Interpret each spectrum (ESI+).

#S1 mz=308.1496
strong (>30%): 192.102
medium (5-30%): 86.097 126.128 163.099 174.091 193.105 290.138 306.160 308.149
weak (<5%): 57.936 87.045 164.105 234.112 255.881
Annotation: C16H22NO5+; most likely C16H21NO5 as [M+H]+. No structure assigned. RT 2.2 min.
Peaks:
- 308.149 C16H22NO5+ precursor
- 290.138 C16H20NO4+ (H2O lost)
- 192.102 C11H14NO2+
- 174.091 C11H12NO+
- 163.099 C10H13NO+•
- 126.128 C8H16N+
- 86.097 C5H12N+

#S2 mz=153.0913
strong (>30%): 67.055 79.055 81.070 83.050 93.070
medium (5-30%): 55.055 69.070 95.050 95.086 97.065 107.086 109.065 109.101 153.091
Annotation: Composition C9H13O2+; not identified further. RT 0.1 min.
Peaks:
- 153.091 C9H13O2+ precursor
- 109.101 C8H13+ (CO2 lost)
- 109.065 C7H9O+ (C2H4O lost)
- 107.086 C8H11+ (CH2O2 lost)
- 97.065 C6H9O+ (C3H4O lost)
- 95.086 C7H11+ (C2H2O2 lost)
- 95.050 C6H7O+ (C3H6O lost)
- 93.070 C7H9+ (C2H4O2 lost)
- 83.050 C5H7O+ (C4H6O lost)
- 81.070 C6H9+ (C3H4O2 lost)
- 79.055 C6H7+ (C3H6O2 lost)
- 69.070 C5H9+ (C4H4O2 lost)
- 67.055 C5H7+ (C4H6O2 lost)
- 55.055 C4H7+ (C5H6O2 lost)

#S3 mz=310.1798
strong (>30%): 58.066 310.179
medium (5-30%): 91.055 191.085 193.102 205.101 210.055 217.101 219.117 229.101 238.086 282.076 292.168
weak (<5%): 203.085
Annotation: Composition C20H24NO2+; not identified further. RT 2.4 min.
Peaks:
- 310.179 C20H24NO2+ precursor
- 238.086 C15H12NO2+ (C5H12 lost)
- 229.101 C18H13+ (C2H11NO2 lost)
- 219.117 C17H15+ (C3H9NO2 lost)
- 217.101 C17H13+ (C3H11NO2 lost)
- 210.055 C13H8NO2+
- 205.101 C16H13+
- 193.102 C15H13+
- 191.085 C15H11+
- 91.055 C7H7+
- 58.066 C3H8N+

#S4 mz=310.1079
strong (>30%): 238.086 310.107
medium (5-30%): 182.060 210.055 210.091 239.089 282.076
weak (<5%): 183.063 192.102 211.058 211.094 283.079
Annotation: Ion formula probably C18H16NO4+. RT 2.2 min.
Peaks:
- 310.107 C18H16NO4+ precursor
- 282.076 C16H12NO4+ (C2H4 lost)
- 238.086 C15H12NO2+ (C3H4O2 lost)
- 210.091 C14H12NO+
- 210.055 C13H8NO2+
- 182.060 C12H8NO+

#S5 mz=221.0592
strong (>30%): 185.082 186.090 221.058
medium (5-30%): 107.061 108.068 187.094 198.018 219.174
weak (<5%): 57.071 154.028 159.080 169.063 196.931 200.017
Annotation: C10H10ClN4+; most likely C10H9ClN4 as [M+H]+. No structure assigned. RT 1.3 min.
Peaks:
- 221.058 C10H10ClN4+ precursor
- 186.090 C10H10N4+•
- 185.082 C10H9N4+ (HCl lost)
- 108.068 C6H8N2+•
- 107.061 C6H7N2+
Chance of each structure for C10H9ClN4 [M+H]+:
- 4-N-(6-chloropyridazin-3-yl)benzene-1,4-diamine, Nc1ccc(Nc2ccc(Cl)nn2)cc1 0.14
- 4-N-(5-chloropyrimidin-2-yl)benzene-1,4-diamine, Nc1ccc(Nc2ncc(Cl)cn2)cc1 0.04
- Nc1ccc(Nc2nccc(Cl)n2)cc1 (in silico) 0.03
- other 0.79

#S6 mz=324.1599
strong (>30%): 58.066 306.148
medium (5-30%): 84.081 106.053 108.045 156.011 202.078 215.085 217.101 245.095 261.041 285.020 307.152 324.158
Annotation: C20H22NO3+; most likely C20H21NO3 as [M+H]+. No structure assigned. RT 2.4 min.
Peaks:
- 324.158 C20H22NO3+ precursor
- 306.148 C20H20NO2+ (H2O lost)
- 217.101 C17H13+
- 215.085 C17H11+
- 108.045 C6H6NO+
- 84.081 C5H10N+
- 58.066 C3H8N+

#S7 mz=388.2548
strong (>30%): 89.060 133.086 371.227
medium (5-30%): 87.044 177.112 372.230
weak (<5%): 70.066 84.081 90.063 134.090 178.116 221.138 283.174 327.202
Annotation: Octaethylene glycol, OCCOCCOCCOCCOCCOCCOCCOCCO; C16H34O9, [M+NH4]+. No standard was run. RT 2.2 min.
Peaks:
- 327.202 C14H31O8+ from *OCCOCCOCCOCCOCCOCCOCCO
- 177.112 C8H17O4+ from *CCOCCOCCOCCO
- 133.086 C6H13O3+ from *CCOCCOCCO
- 89.060 C4H9O2+ from *CCOCCO
- 87.044 C4H7O2+
Chance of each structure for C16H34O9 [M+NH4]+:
- Octaethylene glycol, OCCOCCOCCOCCOCCOCCOCCOCCO 0.91
- other 0.09

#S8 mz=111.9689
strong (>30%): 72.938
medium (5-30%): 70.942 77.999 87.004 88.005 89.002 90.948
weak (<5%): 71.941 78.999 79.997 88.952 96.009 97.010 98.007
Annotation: Unknown. RT 2.0 min.

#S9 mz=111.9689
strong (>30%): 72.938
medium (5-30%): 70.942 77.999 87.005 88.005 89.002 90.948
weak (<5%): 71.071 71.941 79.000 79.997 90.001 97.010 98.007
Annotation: No annotation. RT 0.5 min.

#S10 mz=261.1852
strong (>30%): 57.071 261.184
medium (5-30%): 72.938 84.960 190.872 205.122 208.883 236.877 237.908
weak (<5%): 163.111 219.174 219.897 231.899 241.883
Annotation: C17H25O2+; most likely C17H24O2 as [M+H]+. No structure assigned. RT 0.4 min.
Peaks:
- 261.184 C17H25O2+ precursor
- 219.174 C15H23O+ (C2H2O lost)
- 205.122 C13H17O2+ (C4H8 lost)
- 163.111 C11H15O+ (C6H10O lost)
- 57.071 C4H9+

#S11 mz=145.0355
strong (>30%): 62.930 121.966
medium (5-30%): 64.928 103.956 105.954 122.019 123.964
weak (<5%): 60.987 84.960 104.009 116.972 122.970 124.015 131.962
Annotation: No annotation. RT 0.7 min.

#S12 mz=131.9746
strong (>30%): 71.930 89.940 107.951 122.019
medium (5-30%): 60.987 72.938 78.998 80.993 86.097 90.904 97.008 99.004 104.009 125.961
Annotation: Unassigned. RT 1.7 min.

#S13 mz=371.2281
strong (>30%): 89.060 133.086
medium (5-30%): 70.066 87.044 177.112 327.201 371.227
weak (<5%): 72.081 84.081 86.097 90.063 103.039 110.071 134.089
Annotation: Octaethylene glycol, OCCOCCOCCOCCOCCOCCOCCOCCO; C16H34O9, [M+H]+. No standard was run. RT 2.2 min.
Peaks:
- 371.227 C16H35O9+ precursor
- 177.112 C8H17O4+ from *CCOCCOCCOCCO
- 133.086 C6H13O3+ from *CCOCCOCCO
- 89.060 C4H9O2+ from *CCOCCO
- 87.044 C4H7O2+
Chance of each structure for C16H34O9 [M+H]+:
- Octaethylene glycol, OCCOCCOCCOCCOCCOCCOCCOCCO 0.90
- other 0.10

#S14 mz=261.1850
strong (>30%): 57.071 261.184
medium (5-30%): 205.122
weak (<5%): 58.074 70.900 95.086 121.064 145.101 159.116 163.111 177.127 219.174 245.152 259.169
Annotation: C17H25O2+; most likely C17H24O2 as [M+H]+. No structure assigned. RT 0.0 min.
Peaks:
- 261.184 C17H25O2+ precursor
- 205.122 C13H17O2+ (C4H8 lost)
- 163.111 C11H15O+ (C6H10O lost)
- 159.116 C12H15+
- 145.101 C11H13+
- 121.064 C8H9O+
- 57.071 C4H9+

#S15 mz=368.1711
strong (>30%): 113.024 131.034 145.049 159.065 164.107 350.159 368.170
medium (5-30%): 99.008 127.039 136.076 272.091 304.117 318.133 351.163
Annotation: Ion formula probably C18H26NO7+. RT 2.3 min.
Peaks:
- 368.170 C18H26NO7+ precursor
- 350.159 C18H24NO6+ (H2O lost)
- 272.091 C15H14NO4+ (C3H12O3 lost)
- 164.107 C10H14NO+
- 159.065 C7H11O4+
- 145.049 C6H9O4+
- 136.076 C8H10NO+
- 131.034 C5H7O4+
- 127.039 C6H7O3+
- 113.024 C5H5O3+
- 99.008 C4H3O3+

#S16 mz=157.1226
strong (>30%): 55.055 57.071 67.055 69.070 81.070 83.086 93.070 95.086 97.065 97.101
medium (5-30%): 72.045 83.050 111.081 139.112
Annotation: C9H17O2+; most likely C9H16O2 as [M+H]+. No structure assigned. RT 0.1 min.
Peaks:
- 139.112 C9H15O+ (H2O lost)
- 111.081 C7H11O+ (C2H6O lost)
- 97.101 C7H13+ (C2H4O2 lost)
- 97.065 C6H9O+ (C3H8O lost)
- 95.086 C7H11+ (C2H6O2 lost)
- 93.070 C7H9+ (C2H8O2 lost)
- 83.086 C6H11+ (C3H6O2 lost)
- 83.050 C5H7O+ (C4H10O lost)
- 81.070 C6H9+ (C3H8O2 lost)
- 69.070 C5H9+ (C4H8O2 lost)
- 67.055 C5H7+ (C4H10O2 lost)
- 57.071 C4H9+
- 55.055 C4H7+
Chance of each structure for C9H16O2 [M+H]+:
- Hept-trans-2-en-1-yl acetate, CCCCC=CCOC(C)=O 0.07
- hex-2-en-1-yl propanoate, CCCC=CCOC(=O)CC 0.06
- Delta-nonalactone, CCCCC1CCCC(=O)O1 0.04
- Allyl hexanoate, C=CCOC(=O)CCCCC 0.03
- other 0.80

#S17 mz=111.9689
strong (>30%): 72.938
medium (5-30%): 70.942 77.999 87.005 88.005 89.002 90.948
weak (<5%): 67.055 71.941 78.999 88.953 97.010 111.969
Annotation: Not annotated. RT 1.4 min.

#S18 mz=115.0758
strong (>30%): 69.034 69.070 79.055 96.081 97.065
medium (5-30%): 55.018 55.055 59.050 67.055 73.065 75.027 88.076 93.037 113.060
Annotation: C6H11O2+; most likely C6H10O2 as [M+H]+. No structure assigned. RT 0.1 min.
Peaks:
- 97.065 C6H9O+ (H2O lost)
- 79.055 C6H7+ (2 H2O lost)
- 73.065 C4H9O+ (C2H2O lost)
- 69.070 C5H9+ (CH2O2 lost)
- 69.034 C4H5O+ (C2H6O lost)
- 67.055 C5H7+ (CH4O2 lost)
- 59.050 C3H7O+ (C3H4O lost)
- 55.055 C4H7+ (C2H4O2 lost)
- 55.018 C3H3O+ (C3H8O lost)
Chance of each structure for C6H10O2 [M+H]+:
- 3-hexenoic acid, CCC=CCC(=O)O 0.06
- 4-hydroxyhexenal, CCC(O)C=CC=O 0.04
- other 0.90

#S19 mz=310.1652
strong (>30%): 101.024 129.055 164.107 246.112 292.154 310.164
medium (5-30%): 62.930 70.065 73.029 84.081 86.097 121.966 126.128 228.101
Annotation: Composition C16H24NO5+; not identified further. RT 2.1 min.
Peaks:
- 310.164 C16H24NO5+ precursor
- 246.112 C14H16NO3+ (C2H8O2 lost)
- 228.101 C14H14NO2+ (C2H10O3 lost)
- 164.107 C10H14NO+
- 129.055 C6H9O3+
- 126.128 C8H16N+
- 101.024 C4H5O3+
- 86.097 C5H12N+
- 84.081 C5H10N+
- 73.029 C3H5O2+
- 70.065 C4H8N+

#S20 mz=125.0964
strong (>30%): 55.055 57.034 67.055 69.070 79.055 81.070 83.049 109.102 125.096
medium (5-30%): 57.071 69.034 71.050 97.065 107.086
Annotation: Composition C8H13O+; not identified further. RT 0.1 min.
Peaks:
- 125.096 C8H13O+ precursor
- 107.086 C8H11+ (H2O lost)
- 97.065 C6H9O+ (C2H4 lost)
- 83.049 C5H7O+ (C3H6 lost)
- 81.070 C6H9+ (C2H4O lost)
- 79.055 C6H7+ (C2H6O lost)
- 71.050 C4H7O+ (C4H6 lost)
- 69.070 C5H9+ (C3H4O lost)
- 69.034 C4H5O+ (C4H8 lost)
- 67.055 C5H7+ (C3H6O lost)
- 57.071 C4H9+ (C4H4O lost)
- 57.034 C3H5O+ (C5H8 lost)
- 55.055 C4H7+ (C4H6O lost)

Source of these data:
Acquired on: Q Exactive Plus
Method: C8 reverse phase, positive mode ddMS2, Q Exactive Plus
Run type: standard
Study: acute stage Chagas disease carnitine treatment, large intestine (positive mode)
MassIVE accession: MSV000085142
